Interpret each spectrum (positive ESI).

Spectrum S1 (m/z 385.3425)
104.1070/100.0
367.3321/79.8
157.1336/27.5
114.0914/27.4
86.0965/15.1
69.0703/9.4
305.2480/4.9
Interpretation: Likely formula C22H44N2O3 ([M+H]+, ion C22H45N2O3+). Likely class: Carboxylic acids and derivatives. (p = 0.89). RT 414 s.
Annotated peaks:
- 367.3321 C22H43N2O2+ (H2O lost)
- 157.1336 C8H17N2O+
- 114.0914 C6H12NO+
- 104.1070 C5H14NO+
- 86.0965 C5H12N+
- 69.0703 C5H9+

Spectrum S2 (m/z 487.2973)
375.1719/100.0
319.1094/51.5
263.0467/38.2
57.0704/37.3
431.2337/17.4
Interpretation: The ion is C29H44O4P+. Likely class: Organic phosphoric acids and derivatives. (p = 0.95). RT 440 s.
Annotated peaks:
- 431.2337 C25H36O4P+ (C4H8 lost)
- 375.1719 C21H28O4P+ (C8H16 lost)
- 319.1094 C17H20O4P+ (C12H24 lost)
- 263.0467 C13H12O4P+
- 57.0704 C4H9+

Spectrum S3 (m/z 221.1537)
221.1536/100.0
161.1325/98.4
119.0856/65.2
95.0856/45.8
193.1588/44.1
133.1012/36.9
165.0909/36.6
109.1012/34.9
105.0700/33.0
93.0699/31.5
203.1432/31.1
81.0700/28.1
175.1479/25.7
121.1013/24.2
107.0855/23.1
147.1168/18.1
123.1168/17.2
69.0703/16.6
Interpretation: Level 3: related to the [M+H-H2O]+ ion of 1-methyl-4-(6-methylhept-5-en-2-yl)-2,3-dioxabicyclo[2.2.2]oct-5-ene, CC(C)=CCCC(C)C12C=CC(C)(CC1)OO2, with +O -CH2 (+1.9793 Da). That gives C14H21O2+. The formula is firmer than the structure. RT 375 s.
Annotated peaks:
- 221.1536 precursor
- 203.1432 C14H19O+ (H2O lost)
- 193.1588 C13H21O+ (CO lost)
- 175.1479 C13H19+ (CH2O2 lost)
- 165.0909 C10H13O2+ (C4H8 lost)
- 161.1325 C12H17+ (C2H4O2 lost)
- 147.1168 C11H15+ (C3H6O2 lost)
- 133.1012 C10H13+ (C4H8O2 lost)
- 123.1168 C9H15+ (C5H6O2 lost)
- 121.1013 C9H13+ (C5H8O2 lost)
- 119.0856 C9H11+ (C5H10O2 lost)
- 109.1012 C8H13+ (C6H8O2 lost)
- 107.0855 C8H11+ (C6H10O2 lost)
- 105.0700 C8H9+ (C6H12O2 lost)
- 95.0856 C7H11+ (C7H10O2 lost)
- 93.0699 C7H9+ (C7H12O2 lost)
- 81.0700 C6H9+ (C8H12O2 lost)
- 69.0703 C5H9+ (C9H12O2 lost)

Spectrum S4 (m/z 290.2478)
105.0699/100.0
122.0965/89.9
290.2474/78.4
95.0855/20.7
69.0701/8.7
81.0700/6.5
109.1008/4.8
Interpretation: Likely formula C19H31NO ([M+H]+, ion C19H32NO+). Likely class: Fatty Acyls. (p = 0.79). RT 418 s.
Annotated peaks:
- 290.2474 precursor
- 122.0965 C8H12N+ (C11H20O lost)
- 109.1008 C8H13+ (C11H19NO lost)
- 105.0699 C8H9+ (C11H23NO lost)
- 95.0855 C7H11+ (C12H21NO lost)
- 81.0700 C6H9+
- 69.0701 C5H9+
Structure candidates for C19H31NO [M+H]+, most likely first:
- N-(2-phenylethyl)undecanamide, CCCCCCCCCCC(=O)NCCc1ccccc1 (in silico): 16%
- something else: 84%

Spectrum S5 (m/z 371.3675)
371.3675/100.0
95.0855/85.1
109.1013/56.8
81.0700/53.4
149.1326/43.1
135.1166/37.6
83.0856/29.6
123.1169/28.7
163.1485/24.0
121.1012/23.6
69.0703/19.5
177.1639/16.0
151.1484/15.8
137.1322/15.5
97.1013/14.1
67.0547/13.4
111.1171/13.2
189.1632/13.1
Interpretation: The ion is C27H47+. Likely class: Steroids and steroid derivatives. (p = 1.00). RT 617 s.
Annotated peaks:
- 371.3675 precursor
- 189.1632 C14H21+ (C13H26 lost)
- 177.1639 C13H21+ (C14H26 lost)
- 163.1485 C12H19+
- 151.1484 C11H19+
- 149.1326 C11H17+
- 137.1322 C10H17+
- 135.1166 C10H15+
- 123.1169 C9H15+
- 121.1012 C9H13+
- 111.1171 C8H15+
- 109.1013 C8H13+
- 97.1013 C7H13+
- 95.0855 C7H11+
- 83.0856 C6H11+
- 81.0700 C6H9+
- 69.0703 C5H9+
- 67.0547 C5H7+

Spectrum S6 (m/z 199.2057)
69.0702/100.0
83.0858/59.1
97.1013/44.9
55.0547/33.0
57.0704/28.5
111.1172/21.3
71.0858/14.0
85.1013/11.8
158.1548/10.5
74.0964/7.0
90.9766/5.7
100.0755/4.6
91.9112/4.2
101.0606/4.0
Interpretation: Likely formula C13H26O ([M+H]+, ion C13H27O+). (p = 0.91). RT 502 s.
Annotated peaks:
- 111.1172 C8H15+ (C5H12O lost)
- 97.1013 C7H13+ (C6H14O lost)
- 85.1013 C6H13+ (C7H14O lost)
- 83.0858 C6H11+ (C7H16O lost)
- 71.0858 C5H11+ (C8H16O lost)
- 69.0702 C5H9+ (C8H18O lost)
- 57.0704 C4H9+ (C9H18O lost)
- 55.0547 C4H7+ (C9H20O lost)

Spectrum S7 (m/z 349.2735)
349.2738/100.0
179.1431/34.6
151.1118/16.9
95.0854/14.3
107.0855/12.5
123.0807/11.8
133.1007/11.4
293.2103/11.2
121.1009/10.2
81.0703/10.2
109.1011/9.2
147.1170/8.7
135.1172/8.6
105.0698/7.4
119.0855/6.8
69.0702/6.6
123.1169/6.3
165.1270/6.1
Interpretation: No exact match. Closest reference: FA 18:4 ethyl ester ([M+H]+ 305.2475), shifted by +44.0262 (+C2H4O). Ion C22H37O3+, neutral C22H36O3. The formula is firmer than the structure. RT 470 s.
Annotated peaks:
- 349.2738 precursor
- 179.1431 C12H19O+ (C10H18O2 lost)
- 165.1270 C11H17O+ (C11H20O2 lost)
- 151.1118 C10H15O+ (C12H22O2 lost)
- 147.1170 C11H15+
- 135.1172 C10H15+
- 133.1007 C10H13+
- 123.1169 C9H15+
- 123.0807 C8H11O+
- 121.1009 C9H13+
- 119.0855 C9H11+
- 109.1011 C8H13+
- 107.0855 C8H11+
- 105.0698 C8H9+
- 95.0854 C7H11+
- 81.0703 C6H9+
- 69.0702 C5H9+

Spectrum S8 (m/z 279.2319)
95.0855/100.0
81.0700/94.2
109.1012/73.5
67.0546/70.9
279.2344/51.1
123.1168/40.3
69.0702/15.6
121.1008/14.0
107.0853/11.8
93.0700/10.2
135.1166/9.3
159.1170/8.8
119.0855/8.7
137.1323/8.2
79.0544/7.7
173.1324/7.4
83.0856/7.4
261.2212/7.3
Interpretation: Lipid FA 18:3 (C18H30O2, [M+H]+), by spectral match. Belongs to fatty acid. RT 374 s.
Annotated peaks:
- 279.2344 precursor
- 261.2212 C18H29O+ (H2O lost)
- 137.1323 C10H17+ (C8H14O2 lost)
- 135.1166 C10H15+ (C8H16O2 lost)
- 123.1168 C9H15+ (C9H16O2 lost)
- 121.1008 C9H13+ (C9H18O2 lost)
- 119.0855 C9H11+ (C9H20O2 lost)
- 109.1012 C8H13+ (C10H18O2 lost)
- 107.0853 C8H11+ (C10H20O2 lost)
- 95.0855 C7H11+ (C11H20O2 lost)
- 93.0700 C7H9+ (C11H22O2 lost)
- 83.0856 C6H11+ (C12H20O2 lost)
- 81.0700 C6H9+ (C12H22O2 lost)
- 79.0544 C6H7+
- 69.0702 C5H9+
- 67.0546 C5H7+

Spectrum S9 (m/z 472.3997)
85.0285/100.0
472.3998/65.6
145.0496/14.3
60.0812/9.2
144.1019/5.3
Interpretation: Level 3: CAR 20:0;O | C27H53NO5 | [M+H]+. RT 412 s.
Annotated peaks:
- 472.3998 precursor
- 145.0496 C6H9O4+
- 144.1019 C7H14NO2+
- 85.0285 C4H5O2+
- 60.0812 C3H10N+

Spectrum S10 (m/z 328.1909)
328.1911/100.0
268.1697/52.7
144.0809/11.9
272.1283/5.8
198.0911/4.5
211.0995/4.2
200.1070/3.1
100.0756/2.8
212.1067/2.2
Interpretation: The ion is C20H26NO3+. (p = 1.00). RT 403 s.
Annotated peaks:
- 328.1911 precursor
- 272.1283 C16H18NO3+ (C4H8 lost)
- 268.1697 C18H22NO+ (C2H4O2 lost)
- 212.1067 C14H14NO+ (C6H12O2 lost)
- 200.1070 C13H14NO+ (C7H12O2 lost)
- 198.0911 C13H12NO+ (C7H14O2 lost)
- 144.0809 C10H10N+ (C10H16O3 lost)
- 100.0756 C5H10NO+

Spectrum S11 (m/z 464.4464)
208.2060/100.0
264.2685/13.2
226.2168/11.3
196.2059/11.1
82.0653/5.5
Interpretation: The ion is C30H58NO2+. Likely class: Sphingolipids. (p = 1.00). RT 572 s.
Annotated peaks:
- 264.2685 C18H34N+
- 226.2168 C14H28NO+
- 208.2060 C14H26N+
- 196.2059 C13H26N+
- 82.0653 C5H8N+

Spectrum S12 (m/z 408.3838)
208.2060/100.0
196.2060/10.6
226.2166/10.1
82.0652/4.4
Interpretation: The ion is C26H50NO2+. Likely class: Sphingolipids. (p = 1.00). RT 508 s.
Annotated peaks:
- 226.2166 C14H28NO+ (C12H22O lost)
- 208.2060 C14H26N+
- 196.2060 C13H26N+
- 82.0652 C5H8N+

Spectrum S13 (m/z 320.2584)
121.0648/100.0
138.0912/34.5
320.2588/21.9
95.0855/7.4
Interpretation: [M+H]+ of C20H33NO2; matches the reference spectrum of c1cc(O)ccc1CCNC(=O)CCCCCCCCCCC. Chain isomers are possible. RT 398 s.
Annotated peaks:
- 320.2588 precursor
- 138.0912 C8H12NO+ (C12H22O lost)
- 121.0648 C8H9O+ (C12H25NO lost)
- 95.0855 C7H11+

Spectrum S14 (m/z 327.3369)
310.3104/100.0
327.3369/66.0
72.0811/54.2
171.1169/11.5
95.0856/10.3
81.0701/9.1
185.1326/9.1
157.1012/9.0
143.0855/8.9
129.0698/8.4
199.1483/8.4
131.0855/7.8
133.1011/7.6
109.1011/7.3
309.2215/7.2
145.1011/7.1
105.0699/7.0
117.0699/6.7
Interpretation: Likely formula C20H42N2O ([M+H]+, ion C20H43N2O+). (p = 0.98). RT 376 s.
Annotated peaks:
- 327.3369 precursor
- 310.3104 C20H40NO+ (NH3 lost)
- 133.1011 C10H13+ (C10H30N2O lost)
- 109.1011 C8H13+
- 105.0699 C8H9+
- 95.0856 C7H11+
- 81.0701 C6H9+
- 72.0811 C4H10N+
Structure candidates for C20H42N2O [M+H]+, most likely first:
- palmitoylputrescine, CCCCCCCCCCCCCCCC(=O)NCCCCN: 30%
- N-(2-aminoethyl)octadecanamide, CCCCCCCCCCCCCCCCCC(=O)NCCN: 7%
- something else: 63%

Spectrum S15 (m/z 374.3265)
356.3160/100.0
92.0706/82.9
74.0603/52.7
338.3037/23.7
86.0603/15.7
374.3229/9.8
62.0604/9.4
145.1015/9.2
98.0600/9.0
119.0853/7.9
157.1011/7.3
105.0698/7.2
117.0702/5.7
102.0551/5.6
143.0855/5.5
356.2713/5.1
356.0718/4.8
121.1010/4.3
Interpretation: Likely formula C21H43NO4 ([M+H]+, ion C21H44NO4+). Likely class: Fatty Acyls. (p = 0.99). RT 434 s.
Annotated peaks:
- 374.3229 precursor
- 356.3160 C21H42NO3+ (H2O lost)
- 157.1011 C12H13+
- 145.1015 C11H13+
- 143.0855 C11H11+
- 121.1010 C9H13+
- 119.0853 C9H11+
- 117.0702 C9H9+
- 105.0698 C8H9+
- 102.0551 C4H8NO2+
- 98.0600 C5H8NO+
- 92.0706 C3H10NO2+
- 86.0603 C4H8NO+
- 74.0603 C3H8NO+
- 62.0604 C2H8NO+

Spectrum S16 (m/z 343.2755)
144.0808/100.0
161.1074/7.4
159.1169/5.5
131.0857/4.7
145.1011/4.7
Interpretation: Likely formula C22H34N2O ([M+H]+, ion C22H35N2O+). (p = 0.72). RT 437 s.
Annotated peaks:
- 161.1074 C10H13N2+ (C12H22O lost)
- 159.1169 C12H15+ (C10H20N2O lost)
- 145.1011 C11H13+ (C11H22N2O lost)
- 144.0808 C10H10N+ (C12H25NO lost)
- 131.0857 C10H11+

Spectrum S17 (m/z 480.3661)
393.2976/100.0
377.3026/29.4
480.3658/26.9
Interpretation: The ion is C26H51NNaO5+. This ion alone may not settle the call. (p = 0.93). RT 400 s.
Annotated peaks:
- 480.3658 precursor
- 393.2976 C22H42NaO4+ (C4H9NO lost)
- 377.3026 C22H42NaO3+ (C4H9NO2 lost)

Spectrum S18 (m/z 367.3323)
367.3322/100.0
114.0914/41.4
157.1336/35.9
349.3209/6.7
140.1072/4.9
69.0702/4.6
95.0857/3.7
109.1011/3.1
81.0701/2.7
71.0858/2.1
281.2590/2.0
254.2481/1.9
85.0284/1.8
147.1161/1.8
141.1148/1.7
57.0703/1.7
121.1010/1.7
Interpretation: Tentative composition C22H43N2O2+. This ion alone may not settle the call. (p = 0.51). RT 417 s.
Annotated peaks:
- 367.3322 precursor
- 349.3209 C22H41N2O+ (H2O lost)
- 281.2590 C17H33N2O+ (C5H10O lost)
- 254.2481 C16H32NO+ (C6H11NO lost)
- 157.1336 C8H17N2O+
- 147.1161 C11H15+
- 140.1072 C8H14NO+
- 121.1010 C9H13+
- 114.0914 C6H12NO+
- 109.1011 C8H13+
- 95.0857 C7H11+
- 85.0284 C4H5O2+
- 81.0701 C6H9+
- 71.0858 C5H11+
- 69.0702 C5H9+
- 57.0703 C4H9+

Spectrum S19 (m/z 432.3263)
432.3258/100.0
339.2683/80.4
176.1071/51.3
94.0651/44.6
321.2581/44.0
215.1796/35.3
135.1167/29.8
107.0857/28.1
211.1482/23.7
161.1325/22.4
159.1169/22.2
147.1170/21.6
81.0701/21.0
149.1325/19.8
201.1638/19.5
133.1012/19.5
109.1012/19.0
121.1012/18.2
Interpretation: Tentative composition C30H42NO+. This ion alone may not settle the call. (p = 0.80). RT 402 s.
Annotated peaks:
- 432.3258 precursor
- 339.2683 C24H35O+ (C6H7N lost)
- 321.2581 C24H33+ (C6H9NO lost)
- 215.1796 C16H23+
- 211.1482 C16H19+
- 201.1638 C15H21+
- 176.1071 C11H14NO+
- 161.1325 C12H17+
- 159.1169 C12H15+
- 149.1325 C11H17+
- 147.1170 C11H15+
- 135.1167 C10H15+
- 133.1012 C10H13+
- 121.1012 C9H13+
- 109.1012 C8H13+
- 107.0857 C8H11+
- 94.0651 C6H8N+
- 81.0701 C6H9+

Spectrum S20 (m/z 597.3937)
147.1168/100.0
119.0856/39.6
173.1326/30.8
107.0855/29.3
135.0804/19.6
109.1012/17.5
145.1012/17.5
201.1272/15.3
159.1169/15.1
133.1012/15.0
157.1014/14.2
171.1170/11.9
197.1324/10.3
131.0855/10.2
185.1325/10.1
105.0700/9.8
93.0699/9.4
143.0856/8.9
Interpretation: The ion is C40H53O4+. Likely class: Prenol lipids. (p = 1.00). RT 516 s.
Annotated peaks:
- 201.1272 C14H17O+
- 197.1324 C15H17+
- 185.1325 C14H17+
- 173.1326 C13H17+
- 171.1170 C13H15+
- 159.1169 C12H15+
- 157.1014 C12H13+
- 147.1168 C11H15+
- 145.1012 C11H13+
- 143.0856 C11H11+
- 135.0804 C9H11O+
- 133.1012 C10H13+
- 131.0855 C10H11+
- 119.0856 C9H11+
- 109.1012 C8H13+
- 107.0855 C8H11+
- 105.0700 C8H9+
- 93.0699 C7H9+

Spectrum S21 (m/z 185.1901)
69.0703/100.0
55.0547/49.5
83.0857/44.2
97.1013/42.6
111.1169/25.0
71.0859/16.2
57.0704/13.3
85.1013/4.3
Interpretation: The ion is C12H25O+. (p = 1.00). RT 503 s.
Annotated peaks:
- 111.1169 C8H15+ (C4H10O lost)
- 97.1013 C7H13+ (C5H12O lost)
- 85.1013 C6H13+ (C6H12O lost)
- 83.0857 C6H11+ (C6H14O lost)
- 71.0859 C5H11+ (C7H14O lost)
- 69.0703 C5H9+ (C7H16O lost)
- 57.0704 C4H9+ (C8H16O lost)
- 55.0547 C4H7+ (C8H18O lost)

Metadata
Source given for the study: environmental samples
Acquired on: Q Exactive
Preparation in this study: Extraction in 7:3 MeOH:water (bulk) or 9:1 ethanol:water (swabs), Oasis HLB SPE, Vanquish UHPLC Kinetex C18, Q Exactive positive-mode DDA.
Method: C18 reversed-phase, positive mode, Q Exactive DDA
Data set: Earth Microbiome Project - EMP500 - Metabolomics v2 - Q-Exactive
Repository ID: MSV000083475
